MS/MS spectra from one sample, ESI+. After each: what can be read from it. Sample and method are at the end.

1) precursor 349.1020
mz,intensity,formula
349.102,100,C16H17N2O7+ precursor
332.095,9,
331.092,81,C16H15N2O6+ (H2O lost)
308.042,5,
304.100,6,
303.097,68,C15H15N2O5+ (CH2O2 lost)
291.050,3,
257.069,4,
247.072,5,
178.049,3,
167.106,3,
165.031,7,
154.049,3,C7H8NO3+ (C9H9NO4 lost)
150.018,3,C7H4NO3+ (C9H13NO4 lost)
141.054,3,
136.039,35,C7H6NO2+
132.057,4,
126.055,3,
121.101,3,
109.101,3,
108.044,22,C6H6NO+
81.070,4,C6H9+
Assignment: Ion formula C16H17N2O7+; adduct and structure open. Retention time: 99 s.

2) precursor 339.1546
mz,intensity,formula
339.155,100,C16H23N2O6+ precursor
322.148,3,
321.144,27,C16H21N2O5+ (H2O lost)
316.021,5,
298.012,3,
294.151,1,
293.149,12,C15H21N2O4+ (CH2O2 lost)
280.003,1,
270.018,1,
257.047,2,
214.108,2,C10H16NO4+ (C6H7NO2 lost)
204.102,2,C12H14NO2+ (C4H9NO4 lost)
154.049,6,C7H8NO3+ (C9H15NO3 lost)
136.061,2,
136.039,16,C7H6NO2+
123.080,1,C8H11O+
108.044,2,C6H6NO+
95.085,1,C7H11+
90.055,7,C3H8NO2+
88.039,2,C3H6NO2+
81.033,3,C5H5O+
69.070,3,C5H9+
Assignment: Ion formula C16H23N2O6+; adduct and structure open. Retention time: 153 s.

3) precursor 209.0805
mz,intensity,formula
209.080,4,C11H13O4+ precursor
192.073,6,
191.070,100,C11H11O3+ (H2O lost)
176.046,18,C10H8O3+•
173.059,7,C11H9O2+ (2 H2O lost)
163.075,22,C10H11O2+ (CH2O2 lost)
147.080,11,
145.064,4,C10H9O+ (CH2O2 + H2O lost)
135.080,3,C9H11O+ (C2H2O3 lost)
121.065,28,C8H9O+ (C3H4O3 lost)
91.054,6,C7H7+ (C4H6O4 lost)
Assignment: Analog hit: 1-[4-hydroxy-3-(2-hydroxyethyl)phenyl]ethanone | CC(=O)c1ccc(O)c(CCO)c1 | [M+H]+ | delta +27.9949 | +CO. Likely C11H12O4, observed as [M+H]+. The formula is firmer than the structure. Retention time: 54 s.

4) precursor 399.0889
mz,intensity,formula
399.088,100,C15H20NaO11+ precursor
382.081,6,
381.078,52,C15H18NaO10+ (H2O lost)
368.065,6,
367.062,61,C14H16NaO10+ (CH4O lost)
359.110,2,
209.042,4,C8H10NaO5+ (C7H10O6 lost)
203.028,2,
201.112,2,
201.013,2,
198.996,5,
198.112,2,
195.026,2,
190.981,2,
137.023,7,C7H5O3+
121.028,3,C7H5O2+
110.032,2,
109.028,41,C6H5O2+
81.033,10,C5H5O+
Assignment: Likely formula C15H20O11 ([M+Na]+, ion C15H20NaO11+). Another ion of the same compound would help confirm this. Retention time: 37 s.

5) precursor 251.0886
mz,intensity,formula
251.089,100,C11H16NaO5+ precursor
233.080,7,
229.002,3,
209.079,4,C9H14NaO4+ (C2H2O lost)
205.086,5,
202.107,7,
200.146,15,
192.074,4,
191.070,25,C11H11O3+ (H5NaO2 lost)
177.090,5,C11H13O2+ (H3NaO3 lost)
163.074,4,C10H11O2+ (CH5NaO3 lost)
150.055,8,
147.048,3,
123.117,9,C9H15+ (C2HNaO5 lost)
121.101,6,C9H13+ (C2H3NaO5 lost)
116.107,14,
102.091,4,
95.085,4,C7H11+ (C4H5NaO5 lost)
85.065,4,C5H9O+ (C6H7NaO4 lost)
81.070,10,C6H9+ (C5H7NaO5 lost)
67.054,4,C5H7+ (C6H9NaO5 lost)
57.070,5,C4H9+ (C7H7NaO5 lost)
Assignment: Ion formula C11H16NaO5+; adduct and structure open. Another ion of the same compound would help confirm this. Retention time: 95 s.

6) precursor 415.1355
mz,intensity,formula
383.055,3,
312.170,9,
302.148,3,
256.180,4,
243.088,7,
242.080,2,
220.066,7,
219.062,100,C10H12NaO4+ (C10H12O4 lost)
217.097,3,
198.997,7,
189.102,2,
171.149,4,
58.065,14,
Assignment: Ion formula C20H24NaO8+; adduct and structure open. Retention time: 34 s.

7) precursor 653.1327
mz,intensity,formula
263.054,4,
235.059,3,
189.054,2,
173.044,15,C7H9O5+
156.037,4,
155.034,100,C7H7O4+
137.023,31,C7H5O3+
129.018,2,
127.039,29,C6H7O3+
109.028,49,C6H5O2+
99.044,3,
93.033,4,
85.028,3,
81.033,61,C5H5O+
Assignment: Best formula C28H28O18 as [M+H]+; not identified further. Retention time: 142 s.

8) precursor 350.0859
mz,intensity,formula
310.035,3,
196.060,6,C9H10NO4+ (C7H6O4 lost)
154.049,14,C7H8NO3+ (C9H8O5 lost)
137.023,33,C7H5O3+
136.039,3,
110.032,2,
109.028,63,C6H5O2+
81.033,5,C5H5O+
60.045,100,C2H6NO+
Assignment: Tentative composition C16H16NO8+. Retention time: 37 s.

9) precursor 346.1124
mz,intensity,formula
295.205,11,
281.049,10,
191.179,10,
189.163,8,
185.044,24,C8H9O5+ (C6H11NO4 lost)
157.049,34,C7H9O4+ (C7H11NO5 lost)
155.070,14,C8H11O3+ (C6H9NO6 lost)
155.034,17,C7H7O4+ (C7H13NO5 lost)
139.039,25,C7H7O3+
127.039,50,C6H7O3+
123.044,21,C7H7O2+
121.101,11,C9H13+
109.101,19,C8H13+
109.028,17,C6H5O2+
102.091,9,
97.028,13,C5H5O2+
95.085,8,C7H11+
95.049,26,C6H7O+
87.044,9,C4H7O2+
83.049,8,C5H7O+
81.070,9,C6H9+
81.033,100,C5H5O+
Assignment: Ion formula C14H20NO9+; adduct and structure open. Retention time: 74 s.

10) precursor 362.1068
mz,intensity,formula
321.025,6,
319.164,3,
241.074,4,
191.054,9,C7H11O6+ (C7H9NO4 lost)
189.164,7,
187.148,3,
173.044,78,C7H9O5+ (C7H11NO5 lost)
155.033,100,C7H7O4+
145.101,3,
137.023,36,C7H5O3+
127.039,65,C6H7O3+
123.117,8,C9H15+
123.044,10,C7H7O2+
116.107,8,
109.101,8,C8H13+
109.028,22,C6H5O2+
107.086,3,
99.044,4,
95.049,6,C6H7O+
85.028,3,
81.070,4,
81.033,45,C5H5O+
Assignment: Tentative composition C14H20NO10+. Retention time: 102 s.

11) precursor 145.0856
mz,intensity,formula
145.085,5,C7H13O3+ precursor
128.049,5,
127.075,20,C7H11O2+ (H2O lost)
127.039,5,
126.091,5,
122.019,45,
121.966,13,
118.065,15,
117.070,24,
109.065,15,C7H9O+ (2 H2O lost)
99.080,6,C6H11O+ (CH2O2 lost)
99.044,6,C5H7O2+ (C2H6O lost)
85.065,100,C5H9O+ (C2H4O2 lost)
85.028,6,C4H5O2+ (C3H8O lost)
82.073,5,
81.070,62,C6H9+ (CH2O2 + H2O lost)
79.054,7,C6H7+ (CH6O3 lost)
71.049,6,C4H7O+ (C3H6O2 lost)
67.054,7,C5H7+ (C2H6O3 lost)
57.070,10,C4H9+ (C3H4O3 lost)
57.034,5,C3H5O+ (C4H8O2 lost)
55.054,7,C4H7+ (C3H6O3 lost)
Assignment: Likely formula C7H12O3 ([M+H]+, ion C7H13O3+). Retention time: 36 s.

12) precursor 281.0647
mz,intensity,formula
263.237,36,
263.056,54,
258.092,41,
245.226,42,
235.060,89,C12H11O5+ (CH2O2 lost)
221.044,63,C11H9O5+ (C2H4O2 lost)
219.065,56,C12H11O4+ (CH2O3 lost)
217.049,99,C12H9O4+ (CH2O2 + H2O lost)
193.049,35,C10H9O4+ (C3H4O3 lost)
189.054,77,C11H9O3+ (C2H4O4 lost)
175.039,100,C10H7O3+ (C3H6O4 lost)
173.059,56,C11H9O2+ (C2H4O5 lost)
161.059,32,C10H9O2+ (C3H4O5 lost)
147.044,48,C9H7O2+ (C4H6O5 lost)
131.049,50,C9H7O+ (C4H6O6 lost)
109.101,31,
97.101,56,
95.085,52,
83.085,58,
81.070,48,C6H9+ (C7H4O7 lost)
81.033,38,C5H5O+
69.070,57,C5H9+
Assignment: Ion formula C13H13O7+; adduct and structure open. Retention time: 138 s.

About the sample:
Organism or sample type: Alternaria
Instrument: Q Exactive
Preparation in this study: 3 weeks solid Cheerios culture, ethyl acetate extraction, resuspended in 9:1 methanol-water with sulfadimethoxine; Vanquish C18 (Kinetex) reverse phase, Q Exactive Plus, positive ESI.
Material: fungal culture extract
Extract: ethyl acetate
Time: 3 weeks
Method: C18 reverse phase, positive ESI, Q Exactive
Dataset: Chemical and Genetic Fungal Diversity
Keywords: LCMS, ALTERNARIA
Repository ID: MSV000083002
